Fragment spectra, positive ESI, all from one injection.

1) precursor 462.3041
125.0956=4 [C8H13O+]
171.1006=12 [C9H15O3+]
257.1741=43 [C14H25O4+]
427.2682=100 [C23H39O7+ loss of H2O + NH3]
445.2787=42 [C23H41O8+ loss of NH3]
462.3048=17 [C23H44NO8+ precursor]
-> C23H44NO8+; most likely C23H40O8 as [M+NH4]+. No structure assigned. Eluted at 25 s.
Candidates for C23H40O8 [M+NH4]+, with the chance of each: 0.07 CC(C)(COC(=O)CCCCCCCC(=O)O)COC(=O)CCCCCCCC(=O)O (in silico); 0.07 O=C(O)CCCCCCCC(=O)OCCCCCOC(=O)CCCCCCCC(=O)O (in silico); 0.86 none of these

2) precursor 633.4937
184.0715=54
243.1288=4
498.1428=3
555.1399=5
557.1600=3
560.1359=3
571.1656=7
571.1826=7
573.4050=5
597.4073=5
601.4715=6 [C33H66N2O5P+ loss of CH4O]
616.1748=65
618.1782=3
633.4940=100 [C34H70N2O6P+ precursor]
-> [M+H]+ of SM 29:1;O2, C34H69N2O6P (rule-based lipid annotation). Eluted at 242 s.

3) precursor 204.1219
60.0836=4
67.0560=5
79.0553=9
81.0710=9
85.0294=49
95.0867=21
105.0706=6 [C8H9+ loss of CH9NO4]
123.0805=60 [C8H11O+ loss of CH7NO3]
141.0901=10 [C8H13O2+ loss of CH5NO2]
145.0485=9 [C6H9O4+ loss of C3H9N]
151.0748=33 [C9H11O2+ loss of 2 H2O + NH3]
169.0850=76 [C9H13O3+ loss of H2O + NH3]
187.0957=47 [C9H15O4+ loss of NH3]
204.1223=100 [C9H18NO4+ precursor]
-> Composition C9H18NO4+; not identified further. Eluted at 22 s.

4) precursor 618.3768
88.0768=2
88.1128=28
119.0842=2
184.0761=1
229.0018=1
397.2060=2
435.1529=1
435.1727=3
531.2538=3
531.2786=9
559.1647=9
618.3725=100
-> Unknown. Eluted at 180 s.

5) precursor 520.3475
171.1031=5
229.1427=15 [C12H21O4+]
257.1739=8 [C14H25O4+]
315.2164=12 [C17H31O5+]
399.2369=5
427.2656=8
438.1967=18
485.3086=100 [C26H45O8+ loss of H2O + NH3]
503.3201=17 [C26H47O9+ loss of NH3]
520.3441=30 [C26H50NO9+ precursor]
-> C26H50NO9+; most likely C26H46O9 as [M+NH4]+. No structure assigned. Eluted at 33 s.
Candidates for C26H46O9 [M+NH4]+, with the chance of each: 0.15 O=C(O)CCCCCCCC(=O)OCCCCCOC(=O)CCCCCCCC(=O)OCCCO (in silico); 0.85 none of these

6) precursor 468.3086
86.0985=1
104.1068=5 [C5H14NO+]
124.9996=2 [C2H6O4P+]
184.0722=23 [C5H15NO4P+]
283.1732=5
285.2453=2
387.3228=1
415.2990=1
415.3145=1
433.3342=2
450.3000=8 [C22H45NO6P+ loss of H2O]
450.3664=1
451.3647=1
468.3060=100 [C22H47NO7P+ precursor]
-> Level 3: LPC 14:0 | C22H46NO7P | [M+H]+. Eluted at 67 s.

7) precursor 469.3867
263.2347=4
291.2303=12
317.2832=3
331.3354=4 [C24H43+ loss of C4H10O5]
349.1608=4
349.3476=6 [C24H45O+ loss of C4H8O4]
367.3561=9 [C24H47O2+ loss of C4H6O3]
391.3579=5 [C26H47O2+ loss of C2H6O3]
397.3481=10 [C28H45O+ loss of H8O4]
405.3699=4 [C27H49O2+ loss of CH2O2 + H2O]
415.3570=64 [C28H47O2+ loss of 3 H2O]
433.3674=61 [C28H49O3+ loss of 2 H2O]
451.3766=9 [C28H51O4+ loss of H2O]
469.3859=100 [C28H53O5+ precursor]
-> C28H53O5+; most likely C28H52O5 as [M+H]+. No structure assigned. Eluted at 81 s.

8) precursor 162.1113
57.0347=15
58.0660=21 [C3H8N+ dimethyliminium]
59.0735=8
60.0817=68 [C3H10N+ protonated trimethylamine]
85.0266=65
102.0882=62
103.0360=100
-> Neutral formula C7H15NO3 ([M+H]+); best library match Carnitine, SMILES C[N+](C)(C)CC(O)CC(=O)[O-]. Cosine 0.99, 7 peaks. Eluted at 22 s.

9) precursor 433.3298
57.0735=4
71.0881=9
85.1031=10
119.0870=5
127.1469=8
149.0231=44 [C8H5O3+]
155.0706=5 [C8H11O3+]
265.2524=7 [C18H33O+ loss of C9H12O3]
266.2527=4
275.1624=8 [C17H23O3+ loss of C10H22O]
289.1803=7 [C18H25O3+ loss of C9H20O]
293.1735=12 [C17H25O4+ loss of C10H20]
416.2158=12
433.3326=100 [C27H45O4+ precursor]
-> C27H45O4+; most likely C27H44O4 as [M+H]+. No structure assigned. Eluted at 294 s.
Candidates for C27H44O4 [M+H]+, with the chance of each: 0.14 2-O-decyl 1-O-nonyl benzene-1,2-dicarboxylate, CCCCCCCCCCOC(=O)c1ccccc1C(=O)OCCCCCCCCC; 0.86 none of these

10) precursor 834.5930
184.0722=9 [C9H12O4+•]
264.2682=13 [C18H34N+]
474.4655=10 [C32H60NO+]
492.4775=55 [C32H62NO2+]
510.4768=7
649.5205=51 [C36H73O9+ loss of C8H11NO4]
697.5239=12 [C40H73O9+ loss of C4H11NO4]
698.5245=7
749.4715=11
772.4551=17
773.4852=7
774.5125=49 [C41H74O13+•]
816.5831=60 [C44H82NO12+ loss of H2O]
834.5889=100 [C44H84NO13+ precursor]
-> C44H84NO13+; most likely C44H83NO13 as [M+H]+. No structure assigned. Eluted at 312 s.

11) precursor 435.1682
117.0097=7
147.0190=5
159.0204=2 [C6H8O3P+]
165.0311=13 [C5H10O4P+]
183.0413=21
215.0844=2 [C17H11+]
229.0011=51 [C5H11O6P2+]
334.1669=3
379.1086=10 [C15H25O7P2+ loss of C4H8]
417.1632=3
435.1683=100 [C19H33O7P2+ precursor]
-> C19H33O7P2+; most likely C19H32O7P2 as [M+H]+. No structure assigned. Class: Benzene and substituted derivatives. Eluted at 112 s.
Candidates for C19H32O7P2 [M+H]+, with the chance of each: 0.20 CC(C)(C)c1ccc(OP2OCC(CO)(COP(O)O)CO2)c(C(C)(C)C)c1 (in silico); 0.80 none of these

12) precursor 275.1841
55.0570=5
97.1018=8 [C7H13+ loss of C7H14O5]
125.0955=17 [C8H13O+ loss of C6H14O4]
171.1012=39 [C9H15O3+ loss of C5H12O2]
257.1743=100 [C14H25O4+ loss of H2O]
275.1852=26 [C14H27O5+ precursor]
-> C14H27O5+; most likely C14H26O5 as [M+H]+. No structure assigned. Class: Hydroxy acids and derivatives. Eluted at 25 s.
Candidates for C14H26O5 [M+H]+, with the chance of each: 0.45 neopentyl glycol azelate, CC(C)(CO)COC(=O)CCCCCCCC(=O)O; 0.12 9-(5-hydroxypentoxy)-9-oxononanoic acid, O=C(O)CCCCCCCC(=O)OCCCCCO; 0.43 none of these

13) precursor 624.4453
165.0904=32 [C10H13O2+]
431.3876=100 [C29H51O2+ loss of C6H11NO6]
607.4156=11
624.4444=62 [C35H62NO8+ precursor]
-> C35H62NO8+; most likely C35H58O8 as [M+NH4]+. No structure assigned. Class: Prenol lipids. Eluted at 187 s.
Candidates for C35H58O8 [M+NH4]+, with the chance of each: 0.23 Cc1c(C)c2c(c(C)c1OC1OC(C(=O)O)C(O)C(O)C1O)CCC(C)(CCCC(C)CCCC(C)CCCC(C)C)O2 (in silico); 0.77 none of these

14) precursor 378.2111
125.0976=5
155.1062=4 [C9H15O2+]
171.0985=5
173.0814=13 [C8H13O4+]
173.1154=5
215.1289=12 [C11H19O4+ loss of C6H13NO4]
229.1428=100 [C12H21O4+ loss of C5H11NO4]
243.1594=8 [C13H23O4+ loss of C4H9NO4]
247.1546=5 [C12H23O5+ loss of C5H9NO3]
343.1738=10 [C17H27O7+ loss of H2O + NH3]
361.1842=30 [C17H29O8+ loss of NH3]
378.2102=19 [C17H32NO8+ precursor]
-> C17H32NO8+ fits the precursor and fragments; [M+NH4]+ of C17H28O8. Structure not assigned. Eluted at 19 s.

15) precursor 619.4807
184.0722=53 [C5H15NO4P+]
619.4785=100 [C33H68N2O6P+ precursor]
-> [M+H]+ of SM 28:1;O2, C33H67N2O6P. Eluted at 216 s.

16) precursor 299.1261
88.1139=5
96.9525=12
130.9387=64 [H4O2PS2+ loss of C12H24]
154.0984=6
155.0688=5
187.0013=100 [C4H12O2PS2+ loss of C8H16]
198.1112=8
212.1482=5
243.0518=11
243.0639=37 [C8H20O2PS2+ loss of C4H8]
282.0468=6
282.1224=11
282.1924=10
299.1252=51 [C12H28O2PS2+ precursor]
-> C12H28O2PS2+; most likely C12H27O2PS2 as [M+H]+. No structure assigned. Eluted at 212 s.
Candidates for C12H27O2PS2 [M+H]+, with the chance of each: 0.08 1-bis(butylsulfanyl)phosphoryloxybutane, CCCCOP(=O)(SCCCC)SCCCC; 0.08 CC(C)COP(=O)(SCC(C)C)SCC(C)C; 0.03 2-bis(butan-2-ylsulfanyl)phosphoryloxybutane, CCC(C)OP(=O)(SC(C)CC)SC(C)CC; 0.81 none of these

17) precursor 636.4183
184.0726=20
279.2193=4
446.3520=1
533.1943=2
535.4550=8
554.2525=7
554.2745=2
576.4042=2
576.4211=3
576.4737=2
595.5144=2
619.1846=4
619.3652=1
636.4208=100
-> No confident match or formula. Eluted at 128 s.

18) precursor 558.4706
189.1630=5 [C14H21+]
207.1741=7 [C14H23O+]
225.1840=6 [C14H25O2+]
245.2258=11 [C18H29+]
263.2357=18 [C18H31O+]
281.2471=100 [C18H33O2+]
299.2576=24 [C18H35O3+]
317.2681=58 [C18H37O4+]
487.4120=6 [C32H55O3+ loss of H9NO3]
505.4253=31 [C32H57O4+ loss of 2 H2O + NH3]
523.4337=60 [C32H59O5+ loss of H2O + NH3]
541.4452=32 [C32H61O6+ loss of NH3]
558.4699=39 [C32H64NO6+ precursor]
-> Ion formula probably C32H64NO6+. Eluted at 108 s.

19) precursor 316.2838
95.0857=5 [C7H11+]
141.1265=4 [C9H17O+ loss of C9H21NO2]
245.2257=11 [C18H29+ loss of H9NO3]
263.2377=17 [C18H31O+ loss of 2 H2O + NH3]
281.2479=100 [C18H33O2+ loss of H2O + NH3]
299.2579=52 [C18H35O3+ loss of NH3]
316.2838=14 [C18H38NO3+ precursor]
-> C18H38NO3+; most likely C18H34O3 as [M+NH4]+. No structure assigned. Class: Fatty Acyls. Eluted at 63 s.
Candidates for C18H34O3 [M+NH4]+, with the chance of each: 0.19 10-Oxooctadecanoic acid, CCCCCCCCC(=O)CCCCCCCCC(=O)O; 0.13 FA 18:1+1O, CCCCCCCCC1OC1CCCCCCCC(=O)O; 0.10 9-Oxooctadecanoic acid, CCCCCCCCCC(=O)CCCCCCCC(=O)O; 0.03 8-oxo-octadecanoic acid, CCCCCCCCCCC(=O)CCCCCCC(=O)O; 0.03 12-Oxooctadecanoic acid, CCCCCCC(=O)CCCCCCCCCCC(=O)O; 0.52 none of these

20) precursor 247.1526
55.0582=6
97.1034=9
104.9942=6
125.0591=5 [C7H9O2+ loss of C5H14O3]
125.0961=16 [C8H13O+ loss of C4H10O4]
135.0026=6
171.1008=24 [C9H15O3+ loss of C3H8O2]
186.9942=4
229.1436=100 [C12H21O4+ loss of H2O]
247.1535=13 [C12H23O5+ precursor]
-> C12H23O5+; most likely C12H22O5 as [M+H]+. No structure assigned. Eluted at 22 s.
Candidates for C12H22O5 [M+H]+, with the chance of each: 0.40 9-(3-hydroxypropoxy)-9-oxononanoic acid, O=C(O)CCCCCCCC(=O)OCCCO; 0.10 9-(2-hydroxypropoxy)-9-oxononanoic acid, CC(O)COC(=O)CCCCCCCC(=O)O; 0.03 9-(2-methoxyethoxy)-9-oxononanoic acid, COCCOC(=O)CCCCCCCC(=O)O; 0.47 none of these

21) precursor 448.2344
129.0540=4 [C6H9O3+]
133.0649=100 [C9H9O+]
279.1205=26
297.1317=97 [C15H21O6+ loss of C9H13NO]
395.2932=7
413.2498=5
413.2957=4
431.2061=65 [C24H31O7+ loss of NH3]
431.3146=20
448.2284=21 [C24H34NO7+ precursor]
-> C24H34NO7+; most likely C24H30O7 as [M+NH4]+. No structure assigned. Eluted at 40 s.

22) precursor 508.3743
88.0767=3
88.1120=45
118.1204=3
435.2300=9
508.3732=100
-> Unknown. Eluted at 198 s.

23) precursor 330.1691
91.0550=70 [C7H7+]
149.0226=100 [C8H5O3+ loss of C11H19NO]
205.0845=34 [C12H13O3+ loss of C7H11NO]
239.0705=5
313.1420=66 [C19H21O4+ loss of NH3]
-> Composition C19H24NO4+; not identified further. Eluted at 66 s.

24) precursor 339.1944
133.0649=46 [C9H9O+]
189.1275=100 [C13H17O+ loss of C9H10O2]
283.1680=6 [C19H23O2+ loss of C3H4O]
-> Composition C22H27O3+; not identified further. Eluted at 91 s.

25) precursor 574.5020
401.4142=15
419.4232=45
437.4341=100 [C29H57O2+ loss of C4H11NO4]
465.4302=51 [C30H57O3+ loss of C3H11NO3]
521.4539=13 [C33H61O4+ loss of 2 H2O + NH3]
539.4650=40 [C33H63O5+ loss of H2O + NH3]
557.4745=93 [C33H65O6+ loss of NH3]
574.5011=39 [C33H68NO6+ precursor]
-> C33H68NO6+; most likely C33H64O6 as [M+NH4]+. No structure assigned. Eluted at 246 s.

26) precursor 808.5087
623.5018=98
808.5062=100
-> Fragments are those of a phosphatidylserine. Mass fits PS 38:6, C44H74NO10P, as [M+H]+. Eluted at 312 s.

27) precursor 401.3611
67.0566=8
88.1141=10
109.1011=86 [C8H13+]
127.1104=15
239.2392=5
365.3418=56 [C24H45O2+ loss of 2 H2O]
383.3514=100 [C24H47O3+ loss of H2O]
-> C24H49O4+; most likely C24H48O4 as [M+H]+. No structure assigned. Eluted at 217 s.

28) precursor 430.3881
88.1138=1
98.0969=1 [C6H12N+]
156.1384=3 [C9H18NO+]
174.1487=13 [C9H20NO2+]
297.2793=14 [C19H37O2+ loss of C6H15NO2]
395.3582=1
412.3820=2
430.3881=100 [C25H52NO4+ precursor]
-> Composition C25H52NO4+; not identified further. Class: Fatty Acyls. Eluted at 255 s.

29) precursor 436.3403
113.1326=4 [C8H17+]
121.0263=3
149.0233=60 [C8H5O3+]
167.0318=7
261.1445=5
279.1573=11 [C16H23O4+ loss of C10H23N]
383.3469=5
391.2823=71 [C24H39O4+ loss of C2H7N]
419.3201=15
436.3438=100 [C26H46NO4+ precursor]
-> C26H46NO4+; most likely C26H42O4 as [M+NH4]+. No structure assigned. Eluted at 243 s.

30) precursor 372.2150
119.0875=6
133.0652=48 [C9H9O+]
144.0937=7
159.1173=100 [C12H15+]
205.1214=11 [C13H17O2+ loss of C9H13NO2]
219.1744=11 [C15H23O+ loss of C7H7NO3]
221.1785=5
309.1872=14
323.2561=5
355.1087=13
355.1904=22 [C22H27O4+ loss of NH3]
372.2158=28 [C22H30NO4+ precursor]
-> C22H30NO4+; most likely C22H26O4 as [M+NH4]+. No structure assigned. Eluted at 96 s.

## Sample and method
Organism or sample type: Homo sapiens
Material: postmortem serum
Clinical group: Sudden Infant Death Syndrome
Method: positive mode
Title: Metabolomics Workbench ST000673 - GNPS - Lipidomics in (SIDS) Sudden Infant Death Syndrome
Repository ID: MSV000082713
